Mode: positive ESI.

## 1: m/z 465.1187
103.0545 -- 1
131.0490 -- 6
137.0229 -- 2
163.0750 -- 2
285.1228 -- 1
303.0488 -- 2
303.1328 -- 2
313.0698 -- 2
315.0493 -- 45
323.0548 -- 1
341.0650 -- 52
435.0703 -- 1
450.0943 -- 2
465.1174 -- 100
C25H21O9+; most likely C25H20O9 as [M+H]+. No structure assigned. (p = 0.95). Retention time: 4.9 min.
Annotated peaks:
- 131.0490: C9H7O+
- 137.0229: C7H5O3+
- 163.0750: C10H11O2+
- 315.0493: C16H11O7+ loss of C9H10O2
- 341.0650: C18H13O7+ loss of C7H8O2
- 465.1174: C25H21O9+ precursor
Possible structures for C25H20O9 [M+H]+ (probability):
- C=CC(c1ccc(O)c(OC)c1)c1c(O)cc(O)c2c(=O)c(O)c(-c3ccc(O)c(O)c3)oc12 (in silico), p=0.18
- other, p=0.82

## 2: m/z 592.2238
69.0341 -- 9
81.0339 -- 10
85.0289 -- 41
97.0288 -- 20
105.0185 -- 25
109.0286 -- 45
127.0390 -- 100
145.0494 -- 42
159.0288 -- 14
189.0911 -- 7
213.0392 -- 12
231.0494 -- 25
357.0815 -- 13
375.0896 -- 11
C25H38NO15+; most likely C25H34O15 as [M+NH4]+. No structure assigned. (p = 0.94). Retention time: 4.9 min.
Annotated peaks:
- 69.0341: C4H5O+
- 81.0339: C5H5O+
- 85.0289: C4H5O2+
- 97.0288: C5H5O2+
- 105.0185: C3H5O4+
- 109.0286: C6H5O2+
- 127.0390: C6H7O3+
- 145.0494: C6H9O4+
- 159.0288: C6H7O5+
- 189.0911: C12H13O2+
- 213.0392: C9H9O6+
- 231.0494: C9H11O7+
- 357.0815: C15H17O10+

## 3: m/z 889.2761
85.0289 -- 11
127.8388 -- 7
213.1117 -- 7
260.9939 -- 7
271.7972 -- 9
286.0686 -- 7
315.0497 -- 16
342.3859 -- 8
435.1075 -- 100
Unassigned. Retention time: 5.0 min.

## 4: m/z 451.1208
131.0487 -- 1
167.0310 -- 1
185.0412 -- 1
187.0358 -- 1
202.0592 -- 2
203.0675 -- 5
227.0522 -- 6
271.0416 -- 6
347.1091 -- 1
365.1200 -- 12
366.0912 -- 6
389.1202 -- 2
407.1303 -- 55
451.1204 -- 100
C19H24NaO11+; most likely C19H24O11 as [M+Na]+. No structure assigned. Likely class: Organooxygen compounds. (p = 0.96). Retention time: 5.1 min.
Annotated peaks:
- 203.0675: C10H12NaO3+
- 227.0522: C8H12NaO6+
- 271.0416: C9H12NaO8+ loss of C10H12O3
- 365.1200: C16H22NaO8+ loss of C3H2O3
- 366.0912: C15H19NaO9+•
- 407.1303: C18H24NaO9+ loss of CO2
- 451.1204: C19H24NaO11+ precursor

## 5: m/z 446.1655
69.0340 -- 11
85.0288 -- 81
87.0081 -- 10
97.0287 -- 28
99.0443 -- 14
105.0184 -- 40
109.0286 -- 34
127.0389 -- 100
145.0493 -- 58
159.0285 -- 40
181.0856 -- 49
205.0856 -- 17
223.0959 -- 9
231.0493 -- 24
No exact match. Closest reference: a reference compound, Cc1cc(OC2OC(COC(=O)CC(=O)O)C(O)C(O)C2O)c(C(C)C)cc1O ([M+NH4]+ 432.1864), shifted by +13.9793 (+O -H2). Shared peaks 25, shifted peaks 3. That gives C19H24O11 ([M+NH4]+). Probably CH2 oxidized to a carbonyl; the site is not known. The link is tentative. Retention time: 5.1 min.
Annotated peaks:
- 69.0340: C4H5O+
- 85.0288: C4H5O2+
- 87.0081: C3H3O3+
- 97.0287: C5H5O2+
- 99.0443: C5H7O2+
- 105.0184: C3H5O4+
- 109.0286: C6H5O2+
- 127.0389: C6H7O3+
- 145.0493: C6H9O4+
- 159.0285: C6H7O5+
- 205.0856: C12H13O3+
- 231.0493: C9H11O7+

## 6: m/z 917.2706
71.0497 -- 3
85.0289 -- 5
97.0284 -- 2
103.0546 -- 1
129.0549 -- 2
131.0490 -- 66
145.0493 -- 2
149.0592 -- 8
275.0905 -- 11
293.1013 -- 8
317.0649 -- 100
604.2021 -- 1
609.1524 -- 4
The ion is C43H49O22+. Likely class: Flavonoids. (p = 0.99). Retention time: 5.2 min.
Annotated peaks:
- 85.0289: C4H5O2+
- 131.0490: C9H7O+
- 149.0592: C9H9O2+
- 275.0905: C15H15O5+
- 293.1013: C15H17O6+
- 317.0649: C16H13O7+
- 609.1524: C20H33O21+

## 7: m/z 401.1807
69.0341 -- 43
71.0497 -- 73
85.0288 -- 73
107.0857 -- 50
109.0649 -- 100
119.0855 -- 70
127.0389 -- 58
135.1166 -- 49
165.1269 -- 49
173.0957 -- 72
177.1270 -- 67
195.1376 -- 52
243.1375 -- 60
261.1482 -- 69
The ion is C19H29O9+. This ion alone may not settle the call. (p = 0.94). Retention time: 5.2 min.
Annotated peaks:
- 69.0341: C4H5O+
- 71.0497: C4H7O+
- 85.0288: C4H5O2+
- 107.0857: C8H11+
- 109.0649: C7H9O+
- 119.0855: C9H11+
- 127.0389: C6H7O3+
- 135.1166: C10H15+
- 165.1269: C11H17O+
- 173.0957: C12H13O+
- 177.1270: C12H17O+
- 195.1376: C12H19O2+
- 243.1375: C16H19O2+ loss of C3H10O7
- 261.1482: C16H21O3+ loss of C3H8O6

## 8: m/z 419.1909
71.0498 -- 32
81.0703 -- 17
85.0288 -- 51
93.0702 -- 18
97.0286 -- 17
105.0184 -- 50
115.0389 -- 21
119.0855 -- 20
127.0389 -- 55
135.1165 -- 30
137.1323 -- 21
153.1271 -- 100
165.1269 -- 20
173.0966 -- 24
C19H31O10+; most likely C19H30O10 as [M+H]+. No structure assigned. (p = 0.83). Retention time: 5.2 min.
Annotated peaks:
- 71.0498: C4H7O+
- 81.0703: C6H9+
- 85.0288: C4H5O2+
- 93.0702: C7H9+
- 97.0286: C5H5O2+
- 105.0184: C3H5O4+
- 115.0389: C5H7O3+
- 119.0855: C9H11+
- 127.0389: C6H7O3+
- 135.1165: C10H15+
- 137.1323: C10H17+
- 153.1271: C10H17O+
- 165.1269: C11H17O+
- 173.0966: C12H13O+

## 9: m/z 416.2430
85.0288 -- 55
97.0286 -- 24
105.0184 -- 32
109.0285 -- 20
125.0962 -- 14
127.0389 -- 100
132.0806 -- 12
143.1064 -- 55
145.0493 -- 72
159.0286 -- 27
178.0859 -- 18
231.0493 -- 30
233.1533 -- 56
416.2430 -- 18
C24H34NO5+; most likely C24H33NO5 as [M+H]+. No structure assigned. (p = 0.84). Retention time: 5.3 min.
Annotated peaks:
- 85.0288: C4H5O2+
- 97.0286: C5H5O2+
- 105.0184: C3H5O4+
- 109.0285: C6H5O2+
- 125.0962: C8H13O+
- 127.0389: C6H7O3+
- 132.0806: C9H10N+
- 143.1064: C8H15O2+
- 145.0493: C6H9O4+
- 159.0286: C6H7O5+
- 178.0859: C10H12NO2+
- 233.1533: C15H21O2+ loss of C9H13NO3
- 416.2430: C24H34NO5+ precursor
Possible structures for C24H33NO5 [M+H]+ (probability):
- CC(C)(O)C1CCC(C)(C2CC=C(C(=O)NC(Cc3ccccc3)C(=O)O)CC2)O1 (in silico), p=0.10
- other, p=0.90

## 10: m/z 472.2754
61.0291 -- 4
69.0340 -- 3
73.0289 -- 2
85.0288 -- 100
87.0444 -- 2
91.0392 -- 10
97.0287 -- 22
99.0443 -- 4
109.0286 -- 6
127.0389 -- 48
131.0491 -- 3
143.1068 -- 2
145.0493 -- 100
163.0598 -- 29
C20H42NO11+; most likely C20H38O11 as [M+NH4]+. No structure assigned. Likely class: Fatty Acyls. (p = 0.99). Retention time: 5.3 min.
Annotated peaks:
- 61.0291: C2H5O2+
- 85.0288: C4H5O2+
- 91.0392: C3H7O3+
- 97.0287: C5H5O2+
- 109.0286: C6H5O2+
- 127.0389: C6H7O3+
- 145.0493: C6H9O4+
- 163.0598: C6H11O5+
Possible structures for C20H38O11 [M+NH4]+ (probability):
- CCCCCCCCOC1OC(CO)C(OC2OC(CO)C(O)C(O)C2O)C(O)C1O, p=0.18
- other, p=0.82

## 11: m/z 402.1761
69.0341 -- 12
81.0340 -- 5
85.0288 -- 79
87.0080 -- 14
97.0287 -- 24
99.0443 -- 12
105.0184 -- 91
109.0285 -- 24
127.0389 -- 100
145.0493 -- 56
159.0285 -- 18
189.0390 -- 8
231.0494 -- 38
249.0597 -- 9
C18H28NO9+; most likely C18H24O9 as [M+NH4]+. No structure assigned. (p = 1.00). Retention time: 5.3 min.
Annotated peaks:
- 69.0341: C4H5O+
- 81.0340: C5H5O+
- 85.0288: C4H5O2+
- 87.0080: C3H3O3+
- 97.0287: C5H5O2+
- 99.0443: C5H7O2+
- 105.0184: C3H5O4+
- 109.0285: C6H5O2+
- 127.0389: C6H7O3+
- 145.0493: C6H9O4+
- 159.0285: C6H7O5+
- 189.0390: C7H9O6+
- 231.0494: C9H11O7+ loss of C9H17NO2
- 249.0597: C9H13O8+ loss of C9H15NO
Possible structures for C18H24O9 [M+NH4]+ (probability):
- O=C(O)CC(=O)OCC1OC(OCCCc2ccccc2)C(O)C(O)C1O (in silico), p=0.18
- other, p=0.82

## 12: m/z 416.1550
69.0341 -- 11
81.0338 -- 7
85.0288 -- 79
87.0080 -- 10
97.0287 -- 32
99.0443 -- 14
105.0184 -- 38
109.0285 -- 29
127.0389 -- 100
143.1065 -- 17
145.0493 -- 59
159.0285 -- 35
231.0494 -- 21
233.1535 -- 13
C18H26NO10+; most likely C18H22O10 as [M+NH4]+. No structure assigned. (p = 0.98). Retention time: 5.3 min.
Annotated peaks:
- 69.0341: C4H5O+
- 81.0338: C5H5O+
- 85.0288: C4H5O2+
- 87.0080: C3H3O3+
- 97.0287: C5H5O2+
- 99.0443: C5H7O2+
- 105.0184: C3H5O4+
- 109.0285: C6H5O2+
- 127.0389: C6H7O3+
- 143.1065: C8H15O2+
- 145.0493: C6H9O4+
- 159.0285: C6H7O5+
- 231.0494: C9H11O7+ loss of C9H15NO3
- 233.1535: C15H21O2+ loss of C3H5NO8

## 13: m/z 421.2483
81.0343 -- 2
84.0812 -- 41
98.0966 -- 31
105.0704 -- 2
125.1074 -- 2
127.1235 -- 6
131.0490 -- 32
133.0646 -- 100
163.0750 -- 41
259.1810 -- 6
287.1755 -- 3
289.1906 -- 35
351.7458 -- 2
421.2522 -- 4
Tentative composition C26H33N2O3+. (p = 0.64). Retention time: 5.4 min.
Annotated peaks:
- 84.0812: C5H10N+
- 98.0966: C6H12N+
- 127.1235: C7H15N2+
- 131.0490: C9H7O+
- 133.0646: C9H9O+
- 163.0750: C10H11O2+
- 259.1810: C16H23N2O+ loss of C10H10O2
- 289.1906: C17H25N2O2+ loss of C9H8O
- 421.2522: C26H33N2O3+ precursor

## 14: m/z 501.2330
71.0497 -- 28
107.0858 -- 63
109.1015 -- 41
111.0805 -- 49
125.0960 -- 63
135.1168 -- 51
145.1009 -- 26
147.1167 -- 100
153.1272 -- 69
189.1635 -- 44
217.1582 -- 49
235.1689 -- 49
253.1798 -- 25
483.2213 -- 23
The ion is C24H37O11+. (p = 0.93). Retention time: 5.4 min.
Annotated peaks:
- 71.0497: C4H7O+
- 107.0858: C8H11+
- 109.1015: C8H13+
- 111.0805: C7H11O+
- 125.0960: C8H13O+
- 135.1168: C10H15+
- 145.1009: C11H13+
- 147.1167: C11H15+
- 153.1272: C10H17O+
- 189.1635: C14H21+
- 217.1582: C15H21O+
- 235.1689: C15H23O2+
- 253.1798: C15H25O3+
- 483.2213: C24H35O10+ loss of H2O

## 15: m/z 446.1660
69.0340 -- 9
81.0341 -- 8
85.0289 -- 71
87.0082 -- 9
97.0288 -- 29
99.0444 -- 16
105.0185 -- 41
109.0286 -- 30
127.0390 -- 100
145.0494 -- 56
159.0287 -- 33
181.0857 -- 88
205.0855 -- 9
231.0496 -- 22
C19H28NO11+; most likely C19H24O11 as [M+NH4]+. No structure assigned. Likely class: Organooxygen compounds. (p = 1.00). Retention time: 5.5 min.
Annotated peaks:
- 69.0340: C4H5O+
- 81.0341: C5H5O+
- 85.0289: C4H5O2+
- 87.0082: C3H3O3+
- 97.0288: C5H5O2+
- 99.0444: C5H7O2+
- 105.0185: C3H5O4+
- 109.0286: C6H5O2+
- 127.0390: C6H7O3+
- 145.0494: C6H9O4+
- 159.0287: C6H7O5+
- 181.0857: C10H13O3+
- 205.0855: C12H13O3+
- 231.0496: C9H11O7+
Possible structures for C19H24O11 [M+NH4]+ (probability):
- C=CCc1cc(OC)c(O)c(OC2OC(COC(=O)CC(=O)O)C(O)C(O)C2O)c1 (in silico), p=0.11
- other, p=0.89

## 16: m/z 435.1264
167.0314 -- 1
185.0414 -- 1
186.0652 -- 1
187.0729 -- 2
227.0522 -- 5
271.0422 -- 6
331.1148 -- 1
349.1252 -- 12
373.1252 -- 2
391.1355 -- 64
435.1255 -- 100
C19H24NaO10+; most likely C19H24O10 as [M+Na]+. No structure assigned. (p = 0.98). Retention time: 5.5 min.
Annotated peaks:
- 227.0522: C8H12NaO6+
- 271.0422: C9H12NaO8+ loss of C10H12O2
- 349.1252: C16H22NaO7+ loss of C3H2O3
- 391.1355: C18H24NaO8+ loss of CO2
- 435.1255: C19H24NaO10+ precursor
Possible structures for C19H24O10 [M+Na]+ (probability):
- C=CCc1ccc(OC2OC(COC(=O)CC(=O)O)C(O)C(O)C2O)c(OC)c1, p=0.45
- other, p=0.55

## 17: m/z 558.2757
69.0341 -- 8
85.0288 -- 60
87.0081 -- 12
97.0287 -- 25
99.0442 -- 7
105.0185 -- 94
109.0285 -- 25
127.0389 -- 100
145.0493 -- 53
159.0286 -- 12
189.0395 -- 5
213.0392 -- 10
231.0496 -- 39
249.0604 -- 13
C23H44NO14+; most likely C23H40O14 as [M+NH4]+. No structure assigned. (p = 0.98). Retention time: 5.5 min.
Annotated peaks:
- 69.0341: C4H5O+
- 85.0288: C4H5O2+
- 87.0081: C3H3O3+
- 97.0287: C5H5O2+
- 99.0442: C5H7O2+
- 105.0185: C3H5O4+
- 109.0285: C6H5O2+
- 127.0389: C6H7O3+
- 145.0493: C6H9O4+
- 159.0286: C6H7O5+
- 189.0395: C7H9O6+
- 213.0392: C9H9O6+
- 231.0496: C9H11O7+
- 249.0604: C9H13O8+

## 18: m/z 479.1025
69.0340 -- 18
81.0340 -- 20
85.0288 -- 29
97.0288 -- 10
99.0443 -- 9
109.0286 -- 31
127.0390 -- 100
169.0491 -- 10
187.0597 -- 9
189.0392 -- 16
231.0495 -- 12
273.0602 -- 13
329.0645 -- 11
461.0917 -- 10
Tentative composition C18H23O15+. (p = 0.77). Retention time: 5.5 min.
Annotated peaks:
- 69.0340: C4H5O+
- 81.0340: C5H5O+
- 85.0288: C4H5O2+
- 97.0288: C5H5O2+
- 99.0443: C5H7O2+
- 109.0286: C6H5O2+
- 127.0390: C6H7O3+
- 169.0491: C8H9O4+
- 187.0597: C8H11O5+
- 189.0392: C7H9O6+
- 231.0495: C9H11O7+
- 273.0602: C11H13O8+
- 329.0645: C17H13O7+ loss of CH10O8
- 461.0917: C18H21O14+ loss of H2O

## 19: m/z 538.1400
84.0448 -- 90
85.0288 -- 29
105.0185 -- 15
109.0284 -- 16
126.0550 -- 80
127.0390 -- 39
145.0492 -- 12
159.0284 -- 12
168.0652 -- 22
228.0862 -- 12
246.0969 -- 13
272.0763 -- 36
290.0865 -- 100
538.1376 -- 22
Tentative composition C20H28NO16+. (p = 0.75). Retention time: 5.5 min.
Annotated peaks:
- 84.0448: C4H6NO+
- 85.0288: C4H5O2+
- 105.0185: C3H5O4+
- 109.0284: C6H5O2+
- 126.0550: C6H8NO2+
- 127.0390: C6H7O3+
- 145.0492: C6H9O4+
- 159.0284: C6H7O5+
- 168.0652: C8H10NO3+
- 228.0862: C10H14NO5+
- 246.0969: C10H16NO6+
- 272.0763: C11H14NO7+
- 290.0865: C11H16NO8+
- 538.1376: C20H28NO16+ precursor

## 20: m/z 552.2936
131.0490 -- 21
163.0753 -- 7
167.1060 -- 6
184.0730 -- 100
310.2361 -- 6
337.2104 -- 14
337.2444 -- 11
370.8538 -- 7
Unknown. Retention time: 5.5 min.

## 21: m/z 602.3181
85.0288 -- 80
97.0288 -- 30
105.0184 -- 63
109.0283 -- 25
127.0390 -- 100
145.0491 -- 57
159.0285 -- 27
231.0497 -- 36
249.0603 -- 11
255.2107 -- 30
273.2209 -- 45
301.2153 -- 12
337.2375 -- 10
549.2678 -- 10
C29H48NO12+; most likely C29H44O12 as [M+NH4]+. No structure assigned. (p = 0.97). Retention time: 5.6 min.
Annotated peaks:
- 85.0288: C4H5O2+
- 97.0288: C5H5O2+
- 105.0184: C3H5O4+
- 109.0283: C6H5O2+
- 127.0390: C6H7O3+
- 145.0491: C6H9O4+
- 159.0285: C6H7O5+
- 231.0497: C9H11O7+
- 249.0603: C9H13O8+
- 255.2107: C19H27+
- 273.2209: C19H29O+
- 301.2153: C20H29O2+
- 337.2375: C20H33O4+
- 549.2678: C29H41O10+ loss of 2 H2O + NH3

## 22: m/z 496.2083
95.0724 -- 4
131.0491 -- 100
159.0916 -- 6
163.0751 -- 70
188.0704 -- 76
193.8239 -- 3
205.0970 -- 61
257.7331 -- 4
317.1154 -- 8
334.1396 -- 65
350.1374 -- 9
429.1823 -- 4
C26H30N3O7+; most likely C26H29N3O7 as [M+H]+. No structure assigned. Likely class: Carboxylic acids and derivatives. (p = 0.97). Retention time: 5.7 min.
Annotated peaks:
- 131.0491: C9H7O+
- 159.0916: C10H11N2+
- 163.0751: C10H11O2+
- 188.0704: C11H10NO2+
- 205.0970: C11H13N2O2+
- 334.1396: C16H20N3O5+ loss of C10H10O2
- 350.1374: C21H20NO4+ loss of C5H10N2O3
Possible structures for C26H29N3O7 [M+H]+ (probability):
- COc1cc(C=CCNC(CCC(=O)NC(Cc2c[nH]c3ccccc23)C(=O)O)C(=O)O)ccc1O (in silico), p=0.12
- other, p=0.88

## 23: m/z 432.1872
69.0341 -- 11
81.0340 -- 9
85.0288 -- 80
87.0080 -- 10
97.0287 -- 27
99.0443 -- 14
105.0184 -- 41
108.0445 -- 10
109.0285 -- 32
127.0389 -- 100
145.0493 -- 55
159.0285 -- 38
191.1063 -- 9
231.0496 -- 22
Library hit: Cc1cc(OC2OC(COC(=O)CC(=O)O)C(O)C(O)C2O)c(C(C)C)cc1O; C19H26O10; [M+NH4]+. Regioisomers cannot be ruled out by MS2. Belongs to Lipids and lipid-like molecules / Prenol lipids. Retention time: 5.8 min.
Annotated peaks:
- 69.0341: C4H5O+
- 81.0340: C5H5O+
- 85.0288: C4H5O2+
- 87.0080: C3H3O3+
- 97.0287: C5H5O2+
- 99.0443: C5H7O2+
- 105.0184: C3H5O4+
- 108.0445: C6H6NO+
- 109.0285: C6H5O2+
- 127.0389: C6H7O3+
- 145.0493: C6H9O4+
- 159.0285: C6H7O5+
- 191.1063: C12H15O2+
- 231.0496: C9H11O7+

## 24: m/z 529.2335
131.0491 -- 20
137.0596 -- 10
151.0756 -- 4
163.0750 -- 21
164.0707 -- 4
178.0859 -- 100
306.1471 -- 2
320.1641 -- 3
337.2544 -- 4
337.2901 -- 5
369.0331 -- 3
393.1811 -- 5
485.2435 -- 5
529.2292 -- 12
No confident match or formula. Retention time: 5.8 min.

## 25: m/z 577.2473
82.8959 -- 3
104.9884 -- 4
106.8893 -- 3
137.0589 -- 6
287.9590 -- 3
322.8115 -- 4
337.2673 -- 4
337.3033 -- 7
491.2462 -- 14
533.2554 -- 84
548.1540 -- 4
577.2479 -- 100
Unassigned. Retention time: 5.9 min.

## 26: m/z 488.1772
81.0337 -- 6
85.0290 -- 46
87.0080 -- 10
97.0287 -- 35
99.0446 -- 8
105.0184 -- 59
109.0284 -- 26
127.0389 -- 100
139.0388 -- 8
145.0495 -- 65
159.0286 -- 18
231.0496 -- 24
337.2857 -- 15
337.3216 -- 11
C21H30NO12+; most likely C21H26O12 as [M+NH4]+. No structure assigned. (p = 0.96). Retention time: 5.9 min.
Annotated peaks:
- 81.0337: C5H5O+
- 85.0290: C4H5O2+
- 87.0080: C3H3O3+
- 97.0287: C5H5O2+
- 99.0446: C5H7O2+
- 105.0184: C3H5O4+
- 109.0284: C6H5O2+
- 127.0389: C6H7O3+
- 139.0388: C7H7O3+
- 145.0495: C6H9O4+
- 159.0286: C6H7O5+
- 231.0496: C9H11O7+

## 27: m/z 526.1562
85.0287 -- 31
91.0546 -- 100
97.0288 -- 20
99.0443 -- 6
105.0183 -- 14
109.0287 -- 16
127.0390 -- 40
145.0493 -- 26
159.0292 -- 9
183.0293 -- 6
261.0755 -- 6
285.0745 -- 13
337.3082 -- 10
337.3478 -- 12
C23H28NO13+; most likely C23H24O13 as [M+NH4]+. No structure assigned. (p = 0.97). Retention time: 6.0 min.
Annotated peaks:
- 85.0287: C4H5O2+
- 91.0546: C7H7+
- 97.0288: C5H5O2+
- 99.0443: C5H7O2+
- 105.0183: C3H5O4+
- 109.0287: C6H5O2+
- 127.0390: C6H7O3+
- 145.0493: C6H9O4+
- 159.0292: C6H7O5+
- 183.0293: C8H7O5+
- 261.0755: C14H13O5+

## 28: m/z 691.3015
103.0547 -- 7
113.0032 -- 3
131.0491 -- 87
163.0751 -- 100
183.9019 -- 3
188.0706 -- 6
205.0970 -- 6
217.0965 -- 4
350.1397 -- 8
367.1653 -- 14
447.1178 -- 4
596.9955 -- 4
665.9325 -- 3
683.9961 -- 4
No confident match or formula. Retention time: 6.1 min.

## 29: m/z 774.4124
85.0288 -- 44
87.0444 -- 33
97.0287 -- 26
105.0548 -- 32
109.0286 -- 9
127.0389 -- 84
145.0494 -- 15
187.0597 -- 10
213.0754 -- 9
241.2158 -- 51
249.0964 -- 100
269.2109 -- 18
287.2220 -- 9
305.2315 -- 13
C34H64NO18+; most likely C34H60O18 as [M+NH4]+. No structure assigned. (p = 0.97). Retention time: 6.1 min.
Annotated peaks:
- 85.0288: C4H5O2+
- 87.0444: C4H7O2+
- 97.0287: C5H5O2+
- 105.0548: C4H9O3+
- 109.0286: C6H5O2+
- 127.0389: C6H7O3+
- 145.0494: C6H9O4+
- 187.0597: C8H11O5+
- 213.0754: C10H13O5+
- 241.2158: C15H29O2+
- 249.0964: C10H17O7+
- 269.2109: C16H29O3+
- 287.2220: C16H31O4+
- 305.2315: C16H33O5+

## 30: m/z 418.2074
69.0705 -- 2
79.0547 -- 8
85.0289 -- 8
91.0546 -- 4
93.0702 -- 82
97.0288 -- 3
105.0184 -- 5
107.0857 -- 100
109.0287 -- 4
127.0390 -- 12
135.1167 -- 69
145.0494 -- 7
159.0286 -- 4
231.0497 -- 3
C19H32NO9+; most likely C19H28O9 as [M+NH4]+. No structure assigned. Likely class: Prenol lipids. (p = 0.99). Retention time: 6.1 min.
Annotated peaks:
- 79.0547: C6H7+
- 85.0289: C4H5O2+
- 91.0546: C7H7+
- 93.0702: C7H9+
- 105.0184: C3H5O4+
- 107.0857: C8H11+
- 127.0390: C6H7O3+
- 135.1167: C10H15+
- 145.0494: C6H9O4+
- 159.0286: C6H7O5+

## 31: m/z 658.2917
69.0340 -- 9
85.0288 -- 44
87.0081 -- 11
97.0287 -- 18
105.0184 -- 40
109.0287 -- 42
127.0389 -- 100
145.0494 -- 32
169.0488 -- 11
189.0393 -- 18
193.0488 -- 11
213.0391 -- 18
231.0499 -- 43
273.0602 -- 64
C27H48NO17+; most likely C27H44O17 as [M+NH4]+. No structure assigned. (p = 0.95). Retention time: 6.1 min.
Annotated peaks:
- 69.0340: C4H5O+
- 85.0288: C4H5O2+
- 87.0081: C3H3O3+
- 97.0287: C5H5O2+
- 105.0184: C3H5O4+
- 109.0287: C6H5O2+
- 127.0389: C6H7O3+
- 145.0494: C6H9O4+
- 169.0488: C8H9O4+
- 189.0393: C7H9O6+
- 193.0488: C10H9O4+
- 213.0391: C9H9O6+
- 231.0499: C9H11O7+
- 273.0602: C11H13O8+

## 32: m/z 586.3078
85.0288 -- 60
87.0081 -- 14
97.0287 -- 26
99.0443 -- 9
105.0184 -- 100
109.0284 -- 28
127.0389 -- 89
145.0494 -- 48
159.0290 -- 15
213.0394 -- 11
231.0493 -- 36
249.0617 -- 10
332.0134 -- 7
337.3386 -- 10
C25H48NO14+; most likely C25H44O14 as [M+NH4]+. No structure assigned. (p = 0.91). Retention time: 6.2 min.
Annotated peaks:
- 85.0288: C4H5O2+
- 87.0081: C3H3O3+
- 97.0287: C5H5O2+
- 99.0443: C5H7O2+
- 105.0184: C3H5O4+
- 109.0284: C6H5O2+
- 127.0389: C6H7O3+
- 145.0494: C6H9O4+
- 159.0290: C6H7O5+
- 213.0394: C9H9O6+
- 231.0493: C9H11O7+

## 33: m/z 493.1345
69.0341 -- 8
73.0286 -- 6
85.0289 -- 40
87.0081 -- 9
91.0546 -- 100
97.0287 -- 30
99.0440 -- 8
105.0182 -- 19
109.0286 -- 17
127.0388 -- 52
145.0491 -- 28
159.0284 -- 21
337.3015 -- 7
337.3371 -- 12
The ion is C23H25O12+. (p = 0.98). Retention time: 6.3 min.
Annotated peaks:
- 69.0341: C4H5O+
- 73.0286: C3H5O2+
- 85.0289: C4H5O2+
- 87.0081: C3H3O3+
- 91.0546: C7H7+
- 97.0287: C5H5O2+
- 99.0440: C5H7O2+
- 105.0182: C3H5O4+
- 109.0286: C6H5O2+
- 127.0388: C6H7O3+
- 145.0491: C6H9O4+
- 159.0284: C6H7O5+

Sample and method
Sample origin: Alpinia officinarum
Mass spectrometer: Orbitrap Fusion
Material: stem
Setting: botanical garden, adult live plants
Dataset: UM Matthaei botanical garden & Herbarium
